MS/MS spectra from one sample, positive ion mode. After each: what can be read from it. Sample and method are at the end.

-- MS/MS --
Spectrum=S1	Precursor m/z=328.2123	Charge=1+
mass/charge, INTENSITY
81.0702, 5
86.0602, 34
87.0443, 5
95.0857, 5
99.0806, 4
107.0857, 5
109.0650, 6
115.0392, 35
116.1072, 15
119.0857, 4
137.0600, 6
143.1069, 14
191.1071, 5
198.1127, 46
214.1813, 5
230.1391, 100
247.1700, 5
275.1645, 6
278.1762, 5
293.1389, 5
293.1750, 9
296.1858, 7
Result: Composition C17H30NO5+; not identified further. Estimated probability 0.94. tR 7.6 min.
Fragment ions: 81.0702 = C6H9+; 86.0602 = C4H8NO+; 87.0443 = C4H7O2+; 95.0857 = C7H11+; 99.0806 = C6H11O+; 107.0857 = C8H11+; 109.0650 = C7H9O+; 115.0392 = C5H7O3+; 116.1072 = C6H14NO+; 119.0857 = C9H11+; 137.0600 = C8H9O2+; 143.1069 = C8H15O2+; 198.1127 = C10H16NO3+; 214.1813 = C12H24NO2+; 230.1391 = C11H20NO4+ loss of C6H10O; 247.1700 = C16H23O2+ loss of CH7NO3; 275.1645 = C17H23O3+ loss of 2 H2O + NH3; 278.1762 = C16H24NO3+ loss of CH6O2; 293.1750 = C17H25O4+ loss of H2O + NH3; 296.1858 = C16H26NO4+ loss of CH4O

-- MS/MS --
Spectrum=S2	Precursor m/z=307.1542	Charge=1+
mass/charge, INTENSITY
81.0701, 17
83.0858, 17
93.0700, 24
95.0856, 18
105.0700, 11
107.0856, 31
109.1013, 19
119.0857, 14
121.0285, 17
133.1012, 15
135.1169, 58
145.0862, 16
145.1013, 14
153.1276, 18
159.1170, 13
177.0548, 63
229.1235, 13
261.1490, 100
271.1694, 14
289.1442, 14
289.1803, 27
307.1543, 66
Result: Composition C17H23O5+; not identified further. Estimated probability 1.00. tR 7.6 min.
Fragment ions: 81.0701 = C6H9+; 83.0858 = C6H11+; 93.0700 = C7H9+; 95.0856 = C7H11+; 105.0700 = C8H9+; 107.0856 = C8H11+; 109.1013 = C8H13+; 119.0857 = C9H11+; 121.0285 = C7H5O2+; 133.1012 = C10H13+; 135.1169 = C10H15+; 145.0862 = C7H13O3+; 145.1013 = C11H13+; 153.1276 = C10H17O+; 159.1170 = C12H15+; 177.0548 = C10H9O3+; 229.1235 = C15H17O2+ loss of C2H6O3; 261.1490 = C16H21O3+ loss of CH2O2; 289.1442 = C17H21O4+ loss of H2O; 307.1543 = precursor

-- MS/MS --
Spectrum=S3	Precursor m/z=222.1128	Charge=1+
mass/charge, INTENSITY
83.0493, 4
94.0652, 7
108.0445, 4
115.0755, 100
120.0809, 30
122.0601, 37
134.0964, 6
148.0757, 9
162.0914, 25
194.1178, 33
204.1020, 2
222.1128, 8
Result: Composition C12H16NO3+; not identified further. Estimated probability 1.00. tR 7.6 min.
Fragment ions: 83.0493 = C5H7O+; 94.0652 = C6H8N+; 115.0755 = C6H11O2+; 120.0809 = C8H10N+; 122.0601 = C7H8NO+; 134.0964 = C9H12N+ loss of C3H4O3; 148.0757 = C9H10NO+ loss of C3H6O2; 162.0914 = C10H12NO+ loss of C2H4O2; 194.1178 = C11H16NO2+ loss of CO; 222.1128 = precursor

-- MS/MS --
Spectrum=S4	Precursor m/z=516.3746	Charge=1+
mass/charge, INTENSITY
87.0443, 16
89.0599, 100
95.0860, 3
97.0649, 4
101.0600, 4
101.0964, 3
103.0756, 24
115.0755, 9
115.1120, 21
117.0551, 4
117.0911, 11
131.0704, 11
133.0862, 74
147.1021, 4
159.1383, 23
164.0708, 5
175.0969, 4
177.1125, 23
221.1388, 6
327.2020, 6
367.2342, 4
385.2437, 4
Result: Likely formula C24H50O10 ([M+NH4]+, ion C24H54NO10+). Likely class: Organooxygen compounds. Estimated probability 0.99. tR 7.6 min.
Fragment ions: 87.0443 = C4H7O2+; 89.0599 = C4H9O2+; 103.0756 = C5H11O2+; 115.0755 = C6H11O2+; 115.1120 = C7H15O+; 117.0911 = C6H13O2+; 131.0704 = C6H11O3+; 133.0862 = C6H13O3+; 159.1383 = C9H19O2+; 164.0708 = C9H10NO2+; 177.1125 = C8H17O4+; 221.1388 = C10H21O5+; 327.2020 = C14H31O8+; 385.2437 = C17H37O9+

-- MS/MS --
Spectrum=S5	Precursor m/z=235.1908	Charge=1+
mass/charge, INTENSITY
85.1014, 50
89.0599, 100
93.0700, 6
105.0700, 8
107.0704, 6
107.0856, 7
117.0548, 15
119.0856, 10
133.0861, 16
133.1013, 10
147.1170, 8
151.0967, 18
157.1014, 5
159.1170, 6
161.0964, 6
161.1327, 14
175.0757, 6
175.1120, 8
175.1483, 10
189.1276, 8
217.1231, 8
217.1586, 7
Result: Likely formula C12H26O4 ([M+H]+, ion C12H27O4+). Likely class: Organooxygen compounds. Estimated probability 0.99. tR 7.6 min.
Fragment ions: 85.1014 = C6H13+; 89.0599 = C4H9O2+; 93.0700 = C7H9+; 105.0700 = C8H9+; 107.0704 = C4H11O3+; 107.0856 = C8H11+; 117.0548 = C5H9O3+; 119.0856 = C9H11+; 133.0861 = C6H13O3+; 133.1013 = C10H13+; 147.1170 = C11H15+ loss of CH12O4; 151.0967 = C6H15O4+ loss of C6H12
Candidates for C12H26O4 [M+H]+, with the chance of each: 0.24 2-[2-(2-hexoxyethoxy)ethoxy]ethanol, CCCCCCOCCOCCOCCO; 0.76 something else

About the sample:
Source given for the study: environmental samples
Mass spectrometer: Q Exactive
Study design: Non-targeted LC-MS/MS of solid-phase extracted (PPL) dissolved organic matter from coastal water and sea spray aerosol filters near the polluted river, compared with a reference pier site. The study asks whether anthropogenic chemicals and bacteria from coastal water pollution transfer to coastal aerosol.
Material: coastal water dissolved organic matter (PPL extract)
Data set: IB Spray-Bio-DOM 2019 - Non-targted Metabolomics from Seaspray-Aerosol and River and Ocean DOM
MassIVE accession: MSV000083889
